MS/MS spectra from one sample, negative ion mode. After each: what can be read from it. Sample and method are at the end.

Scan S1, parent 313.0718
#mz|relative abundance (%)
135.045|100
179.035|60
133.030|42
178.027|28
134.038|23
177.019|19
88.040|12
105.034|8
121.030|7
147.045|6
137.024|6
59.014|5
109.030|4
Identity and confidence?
Ion formula C17H13O6-; adduct and structure open. Collision energy 27.5.
Fragment ions: 179.035: C9H7O4- | 178.027: C9H6O4-• | 177.019: C9H5O4- | 147.045: C9H7O2- | 137.024: C7H5O3- | 135.045: C8H7O2- | 134.038: C8H6O2-• | 133.030: C8H5O2- | 121.030: C7H5O2- | 109.030: C6H5O2- | 105.034: C7H5O- | 59.014: C2H3O2-

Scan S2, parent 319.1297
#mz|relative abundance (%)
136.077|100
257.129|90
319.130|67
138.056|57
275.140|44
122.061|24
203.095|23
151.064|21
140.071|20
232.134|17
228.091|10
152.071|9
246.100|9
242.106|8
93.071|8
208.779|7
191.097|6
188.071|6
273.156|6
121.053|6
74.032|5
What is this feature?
Likely formula C16H20N2O5 ([M-H]-, ion C16H19N2O5-). Collision energy 27.5.
Fragment ions: 319.130: precursor | 275.140: C15H19N2O3- loss of CO2 | 257.129: C15H17N2O2- loss of CH2O3 | 232.134: C14H18NO2- loss of C2HNO3 | 228.091: C13H12N2O2-• | 203.095: C12H13NO2-• | 188.071: C11H10NO2- | 152.071: C8H10NO2- | 151.064: C8H9NO2-• | 140.071: C7H10NO2- | 138.056: C7H8NO2- | 136.077: C8H10NO- | 122.061: C7H8NO- | 93.071: C7H9-

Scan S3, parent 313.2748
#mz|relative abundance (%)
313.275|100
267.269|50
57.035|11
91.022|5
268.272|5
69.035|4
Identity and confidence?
Ion formula C19H37O3-; adduct and structure open. Collision energy 27.5.
Fragment ions: 313.275: precursor | 267.269: C18H35O- loss of CH2O2 | 69.035: C4H5O- | 57.035: C3H5O-

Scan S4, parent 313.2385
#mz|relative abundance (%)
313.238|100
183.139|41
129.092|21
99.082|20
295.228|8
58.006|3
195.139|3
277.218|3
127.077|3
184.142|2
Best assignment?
C18H34O4, seen as [M-H]-: FA 18:1;O2. Only the carbons, unsaturation and extra oxygens of the chain are known. Class: fatty acid. Collision energy 27.5.
Fragment ions: 313.238: precursor | 295.228: C18H31O3- loss of H2O | 277.218: C18H29O2- loss of 2 H2O | 195.139: C12H19O2- | 183.139: C11H19O2- | 129.092: C7H13O2- | 127.077: C7H11O2- | 99.082: C6H11O-

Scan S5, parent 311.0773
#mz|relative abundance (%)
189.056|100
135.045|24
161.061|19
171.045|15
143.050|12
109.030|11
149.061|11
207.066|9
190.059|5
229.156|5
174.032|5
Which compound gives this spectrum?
Likely formula C14H16O8 ([M-H]-, ion C14H15O8-). Collision energy 27.5.
Fragment ions: 207.066: C11H11O4- | 189.056: C11H9O3- | 171.045: C11H7O2- | 161.061: C10H9O2- | 149.061: C9H9O2- | 143.050: C10H7O- | 135.045: C8H7O2- | 109.030: C6H5O2-

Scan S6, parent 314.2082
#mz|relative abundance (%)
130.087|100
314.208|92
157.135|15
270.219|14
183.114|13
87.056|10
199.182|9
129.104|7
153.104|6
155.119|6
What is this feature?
Likely formula C15H29N3O4 ([M-H]-, ion C15H28N3O4-). Collision energy 27.5.
Candidates for C15H29N3O4 [M-H]-, with the chance of each: Ala-Ile-Ile, CCC(C)C(NC(=O)C(NC(=O)C(C)N)C(C)CC)C(=O)O: 6% | Ala-Leu-Leu, CC(C)CC(NC(=O)C(CC(C)C)NC(=O)C(C)N)C(=O)O: 4% | something else: 90%
Fragment ions: 314.208: precursor | 270.219: C14H28N3O2- loss of CO2 | 199.182: C11H23N2O- | 183.114: C9H15N2O2- | 157.135: C8H17N2O- | 155.119: C8H15N2O- | 153.104: C8H13N2O- | 130.087: C6H12NO2- | 129.104: C6H13N2O- | 87.056: C3H7N2O-

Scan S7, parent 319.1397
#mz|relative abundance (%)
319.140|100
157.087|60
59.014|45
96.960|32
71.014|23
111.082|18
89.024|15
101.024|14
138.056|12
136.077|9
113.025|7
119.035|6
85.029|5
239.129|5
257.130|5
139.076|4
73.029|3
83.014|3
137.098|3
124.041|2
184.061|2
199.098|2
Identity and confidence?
Likely formula C14H24O8 ([M-H]-, ion C14H23O8-). Collision energy 27.5.
Candidates for C14H24O8 [M-H]-, with the chance of each: O=C(O)C(OC1OC(CO)C(O)C(O)C1O)C1CCCCC1 (in silico): 9% | C=CCCCCC(OC1OC(CO)C(O)C(O)C1O)C(=O)O (in silico): 3% | something else: 88%
Fragment ions: 319.140: precursor | 239.129: C13H19O4- loss of CH4O4 | 199.098: C10H15O4- | 157.087: C8H13O3- | 139.076: C8H11O2- | 137.098: C9H13O- | 119.035: C4H7O4- | 113.025: C5H5O3- | 111.082: C7H11O- | 101.024: C4H5O3- | 89.024: C3H5O3- | 85.029: C4H5O2- | 83.014: C4H3O2- | 73.029: C3H5O2- | 71.014: C3H3O2- | 59.014: C2H3O2-

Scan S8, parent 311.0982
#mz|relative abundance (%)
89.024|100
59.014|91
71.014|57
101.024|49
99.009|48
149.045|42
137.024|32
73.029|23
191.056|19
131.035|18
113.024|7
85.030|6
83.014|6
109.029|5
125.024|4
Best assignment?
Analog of Melibiose (OCC1OC(OCC2OC(O)C(O)C(O)C2O)C(O)C(O)C1O); mass difference -30.0106, -CH2O. Ion C11H19O10-, neutral C11H20O10. The scaffold is a hypothesis. Collision energy 27.5.
Fragment ions: 191.056: C7H11O6- | 149.045: C5H9O5- | 131.035: C5H7O4- | 125.024: C6H5O3- | 113.024: C5H5O3- | 101.024: C4H5O3- | 89.024: C3H5O3- | 85.030: C4H5O2- | 83.014: C4H3O2- | 73.029: C3H5O2- | 71.014: C3H3O2- | 59.014: C2H3O2-

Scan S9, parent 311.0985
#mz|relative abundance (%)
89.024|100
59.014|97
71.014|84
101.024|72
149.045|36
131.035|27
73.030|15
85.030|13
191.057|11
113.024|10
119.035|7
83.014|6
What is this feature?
Level 3: related to the [M-H]- ion of Melibiose, OCC1OC(OCC2OC(O)C(O)C(O)C2O)C(O)C(O)C1O, with -CH2O (-30.0106 Da). So [M-H]- of C11H20O10. Collision energy 27.5.
Fragment ions: 191.057: C7H11O6- | 149.045: C5H9O5- | 131.035: C5H7O4- | 119.035: C4H7O4- | 113.024: C5H5O3- | 101.024: C4H5O3- | 89.024: C3H5O3- | 85.030: C4H5O2- | 83.014: C4H3O2- | 73.030: C3H5O2- | 71.014: C3H3O2- | 59.014: C2H3O2-

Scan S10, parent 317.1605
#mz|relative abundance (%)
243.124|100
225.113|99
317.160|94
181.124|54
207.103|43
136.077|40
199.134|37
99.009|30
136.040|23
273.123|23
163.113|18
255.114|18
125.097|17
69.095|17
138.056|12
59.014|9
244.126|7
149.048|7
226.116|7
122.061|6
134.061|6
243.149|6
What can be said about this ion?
Ion formula C15H25O7-; adduct and structure open. Collision energy 27.5.
Fragment ions: 317.160: precursor | 243.124: C12H19O5- loss of C3H6O2 | 225.113: C12H17O4- loss of C3H8O3 | 207.103: C12H15O3- | 199.134: C11H19O3- | 181.124: C11H17O2- | 163.113: C11H15O- | 125.097: C8H13O- | 99.009: C4H3O3- | 59.014: C2H3O2-

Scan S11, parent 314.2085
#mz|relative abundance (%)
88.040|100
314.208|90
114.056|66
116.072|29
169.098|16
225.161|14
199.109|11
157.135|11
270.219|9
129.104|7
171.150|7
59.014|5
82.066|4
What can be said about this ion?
Likely formula C15H29N3O4 ([M-H]-, ion C15H28N3O4-). Collision energy 27.5.
Candidates for C15H29N3O4 [M-H]-, with the chance of each: Leu-Leu-Ala, CC(C)CC(N)C(=O)NC(CC(C)C)C(=O)NC(C)C(=O)O: 13% | Ile-Leu-Ala, CCC(C)C(N)C(=O)NC(CC(C)C)C(=O)NC(C)C(=O)O: 3% | something else: 84%
Fragment ions: 314.208: precursor | 270.219: C14H28N3O2- loss of CO2 | 225.161: C12H21N2O2- loss of C3H7NO2 | 199.109: C9H15N2O3- | 171.150: C9H19N2O- | 169.098: C8H13N2O2- | 157.135: C8H17N2O- | 129.104: C6H13N2O- | 116.072: C5H10NO2- | 114.056: C5H8NO2- | 88.040: C3H6NO2- | 82.066: C5H8N- | 59.014: C2H3O2-

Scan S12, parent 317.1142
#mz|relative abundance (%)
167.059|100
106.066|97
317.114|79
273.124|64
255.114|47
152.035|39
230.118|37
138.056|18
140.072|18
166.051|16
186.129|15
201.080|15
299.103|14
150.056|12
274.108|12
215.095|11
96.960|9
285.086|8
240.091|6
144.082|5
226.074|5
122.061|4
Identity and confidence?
Likely formula C16H18N2O5 ([M-H]-, ion C16H17N2O5-). Collision energy 27.5.
Fragment ions: 317.114: precursor | 274.108: C15H16NO4- loss of HNCO | 273.124: C15H17N2O3- loss of CO2 | 255.114: C15H15N2O2- loss of CH2O3 | 230.118: C14H16NO2- loss of C2HNO3 | 215.095: C13H13NO2-• | 201.080: C12H11NO2-• | 186.129: C13H16N- | 167.059: C8H9NO3-• | 166.051: C8H8NO3- | 152.035: C7H6NO3- | 150.056: C8H8NO2- | 144.082: C10H10N- | 140.072: C7H10NO2- | 138.056: C7H8NO2- | 122.061: C7H8NO- | 106.066: C7H8N-

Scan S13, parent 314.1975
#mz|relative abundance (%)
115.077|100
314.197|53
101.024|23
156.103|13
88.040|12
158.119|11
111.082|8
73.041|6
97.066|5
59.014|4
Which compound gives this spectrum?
Likely formula C16H29NO5 ([M-H]-, ion C16H28NO5-). Collision energy 27.5.
Fragment ions: 314.197: precursor | 158.119: C8H16NO2- | 156.103: C8H14NO2- | 115.077: C6H11O2- | 111.082: C7H11O- | 101.024: C4H5O3- | 97.066: C6H9O- | 88.040: C3H6NO2- | 59.014: C2H3O2-

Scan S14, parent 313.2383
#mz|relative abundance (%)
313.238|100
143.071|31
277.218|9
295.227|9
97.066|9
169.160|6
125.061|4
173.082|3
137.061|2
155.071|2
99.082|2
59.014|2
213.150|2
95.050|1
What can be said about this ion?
Ion formula C18H33O4-; adduct and structure open. Likely class: Fatty Acyls. Collision energy 27.5.
Fragment ions: 313.238: precursor | 295.227: C18H31O3- loss of H2O | 277.218: C18H29O2- loss of 2 H2O | 213.150: C12H21O3- | 173.082: C8H13O4- | 169.160: C11H21O- | 155.071: C8H11O3- | 143.071: C7H11O3- | 137.061: C8H9O2- | 125.061: C7H9O2- | 99.082: C6H11O- | 97.066: C6H9O- | 95.050: C6H7O- | 59.014: C2H3O2-

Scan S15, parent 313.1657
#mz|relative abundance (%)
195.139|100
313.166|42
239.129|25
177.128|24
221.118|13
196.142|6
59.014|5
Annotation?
Ion formula C16H25O6-; adduct and structure open. Collision energy 27.5.
Fragment ions: 313.166: precursor | 239.129: C13H19O4- loss of C3H6O2 | 221.118: C13H17O3- loss of C3H8O3 | 195.139: C12H19O2- | 177.128: C12H17O- | 59.014: C2H3O2-

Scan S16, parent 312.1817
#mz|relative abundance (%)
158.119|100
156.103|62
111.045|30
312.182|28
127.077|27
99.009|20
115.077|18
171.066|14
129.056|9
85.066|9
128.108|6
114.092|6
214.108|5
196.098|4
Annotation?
Likely formula C16H27NO5 ([M-H]-, ion C16H26NO5-). Collision energy 27.5.
Fragment ions: 312.182: precursor | 214.108: C10H16NO4- loss of C6H10O | 196.098: C10H14NO3- | 171.066: C8H11O4- | 158.119: C8H16NO2- | 156.103: C8H14NO2- | 129.056: C6H9O3- | 128.108: C7H14NO- | 127.077: C7H11O2- | 115.077: C6H11O2- | 114.092: C6H12NO- | 111.045: C6H7O2- | 99.009: C4H3O3- | 85.066: C5H9O-

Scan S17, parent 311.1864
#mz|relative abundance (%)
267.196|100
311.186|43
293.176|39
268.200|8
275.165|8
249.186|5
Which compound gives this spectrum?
Likely formula C17H28O5 ([M-H]-, ion C17H27O5-). Collision energy 27.5.
Candidates for C17H28O5 [M-H]-, with the chance of each: 11-(2-hydroxy-3,4-dimethyl-5-oxofuran-2-yl)undecanoic acid, CC1=C(C)C(O)(CCCCCCCCCCC(=O)O)OC1=O: 35% | something else: 65%
Fragment ions: 311.186: precursor | 293.176: C17H25O4- loss of H2O | 275.165: C17H23O3- loss of 2 H2O | 267.196: C16H27O3- loss of CO2 | 249.186: C16H25O2- loss of CH2O3

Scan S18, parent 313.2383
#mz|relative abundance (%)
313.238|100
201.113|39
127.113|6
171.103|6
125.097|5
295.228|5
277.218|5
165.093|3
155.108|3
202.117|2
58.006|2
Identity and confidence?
FA 18:1;O2, C18H34O4, [M-H]- (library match). The places of the oxygens and of any double bond are not determined. Belongs to fatty acid. Collision energy 27.5.
Fragment ions: 313.238: precursor | 295.228: C18H31O3- loss of H2O | 277.218: C18H29O2- loss of 2 H2O | 201.113: C10H17O4- | 171.103: C9H15O3- | 165.093: C10H13O2- | 155.108: C9H15O2- | 127.113: C8H15O- | 125.097: C8H13O-

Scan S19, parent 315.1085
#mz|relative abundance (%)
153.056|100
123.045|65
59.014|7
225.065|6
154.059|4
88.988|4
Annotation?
Ion formula C14H19O8-; adduct and structure open. Likely class: Organooxygen compounds. Collision energy 27.5.
Fragment ions: 153.056: C8H9O3- | 123.045: C7H7O2- | 88.988: C2HO4- | 59.014: C2H3O2-

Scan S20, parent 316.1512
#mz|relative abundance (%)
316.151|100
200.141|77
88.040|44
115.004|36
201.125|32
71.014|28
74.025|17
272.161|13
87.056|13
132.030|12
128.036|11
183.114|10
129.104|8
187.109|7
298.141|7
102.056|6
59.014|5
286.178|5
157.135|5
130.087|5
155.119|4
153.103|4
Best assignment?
Ion formula C13H22N3O6-; adduct and structure open. Collision energy 27.5.
Fragment ions: 316.151: precursor | 298.141: C13H20N3O5- loss of H2O | 272.161: C12H22N3O4- loss of CO2 | 201.125: C9H17N2O3- | 200.141: C9H18N3O2- | 187.109: C8H15N2O3- | 183.114: C9H15N2O2- | 157.135: C8H17N2O- | 155.119: C8H15N2O- | 153.103: C8H13N2O- | 132.030: C4H6NO4- | 130.087: C6H12NO2- | 129.104: C6H13N2O- | 128.036: C5H6NO3- | 115.004: C4H3O4- | 102.056: C4H8NO2- | 88.040: C3H6NO2- | 87.056: C3H7N2O- | 74.025: C2H4NO2- | 71.014: C3H3O2- | 59.014: C2H3O2-

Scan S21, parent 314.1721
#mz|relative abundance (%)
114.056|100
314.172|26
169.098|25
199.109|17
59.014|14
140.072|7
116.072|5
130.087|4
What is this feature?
Likely formula C14H25N3O5 ([M-H]-, ion C14H24N3O5-). Collision energy 27.5.
Candidates for C14H25N3O5 [M-H]-, with the chance of each: Ser-Ile-Pro, CCC(C)C(NC(=O)C(N)CO)C(=O)N1CCCC1C(=O)O: 7% | Ser-Leu-Pro, CC(C)CC(NC(=O)C(N)CO)C(=O)N1CCCC1C(=O)O: 5% | something else: 88%
Fragment ions: 314.172: precursor | 199.109: C9H15N2O3- | 169.098: C8H13N2O2- | 140.072: C7H10NO2- | 130.087: C6H12NO2- | 116.072: C5H10NO2- | 114.056: C5H8NO2- | 59.014: C2H3O2-

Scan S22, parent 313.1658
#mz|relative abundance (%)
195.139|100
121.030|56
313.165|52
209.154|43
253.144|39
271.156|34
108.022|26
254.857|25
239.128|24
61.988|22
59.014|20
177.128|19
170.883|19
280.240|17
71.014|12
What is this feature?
Ion formula C16H25O6-; adduct and structure open. Collision energy 27.5.
Fragment ions: 313.165: precursor | 271.156: C14H23O5- loss of C2H2O | 253.144: C14H21O4- loss of C2H4O2 | 209.154: C13H21O2- | 195.139: C12H19O2- | 177.128: C12H17O- | 121.030: C7H5O2- | 108.022: C6H4O2-• | 71.014: C3H3O2- | 59.014: C2H3O2-

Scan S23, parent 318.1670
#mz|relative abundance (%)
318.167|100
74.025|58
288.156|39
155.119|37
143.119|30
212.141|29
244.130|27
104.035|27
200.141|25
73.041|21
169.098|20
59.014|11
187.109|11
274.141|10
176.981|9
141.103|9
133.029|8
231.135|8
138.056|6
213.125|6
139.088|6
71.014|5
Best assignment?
Ion formula C13H24N3O6-; adduct and structure open. Collision energy 27.5.
Fragment ions: 318.167: precursor | 288.156: C12H22N3O5- loss of CH2O | 274.141: C11H20N3O5- loss of C2H4O | 244.130: C10H18N3O4- loss of C3H6O2 | 231.135: C10H19N2O4- loss of C3H5NO2 | 213.125: C10H17N2O3- | 212.141: C10H18N3O2- | 200.141: C9H18N3O2- | 187.109: C8H15N2O3- | 169.098: C8H13N2O2- | 155.119: C8H15N2O- | 143.119: C7H15N2O- | 141.103: C7H13N2O- | 139.088: C7H11N2O- | 138.056: C7H8NO2- | 133.029: C8H5O2- | 104.035: C3H6NO3- | 74.025: C2H4NO2- | 73.041: C2H5N2O- | 71.014: C3H3O2- | 59.014: C2H3O2-

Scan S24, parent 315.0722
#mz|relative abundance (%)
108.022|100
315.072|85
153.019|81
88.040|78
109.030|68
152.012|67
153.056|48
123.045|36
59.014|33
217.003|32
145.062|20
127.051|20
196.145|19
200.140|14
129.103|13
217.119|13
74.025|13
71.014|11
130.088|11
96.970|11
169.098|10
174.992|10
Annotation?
Likely formula C13H16O9 ([M-H]-, ion C13H15O9-). Collision energy 27.5.
Candidates for C13H16O9 [M-H]-, with the chance of each: 2,3-dihydroxybenzoic acid 3-O-glucoside, O=C(O)c1cccc(OC2OC(CO)C(O)C(O)C2O)c1O: 5% | Protocatechuic acid 4-O-beta-glucoside, O=C(O)c1ccc(OC2OC(CO)C(O)C(O)C2O)c(O)c1: 4% | Protocatechuic acid 3-glucoside, O=C(O)c1ccc(O)c(OC2OC(CO)C(O)C(O)C2O)c1: 3% | something else: 88%
Fragment ions: 315.072: precursor | 153.056: C8H9O3- | 153.019: C7H5O4- | 152.012: C7H4O4-• | 123.045: C7H7O2- | 109.030: C6H5O2- | 108.022: C6H4O2-• | 71.014: C3H3O2- | 59.014: C2H3O2-

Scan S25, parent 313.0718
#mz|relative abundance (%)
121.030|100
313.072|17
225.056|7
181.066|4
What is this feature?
Likely formula C17H14O6 ([M-H]-, ion C17H13O6-). Collision energy 27.5.
Fragment ions: 313.072: precursor | 225.056: C14H9O3- loss of C3H4O3 | 181.066: C13H9O- | 121.030: C7H5O2-

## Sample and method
Study organism: Pinellia ternata
Instrument: Q Exactive
Project: Reference metabolome of Pinellia ternata, several tissues, redundant spectra removed
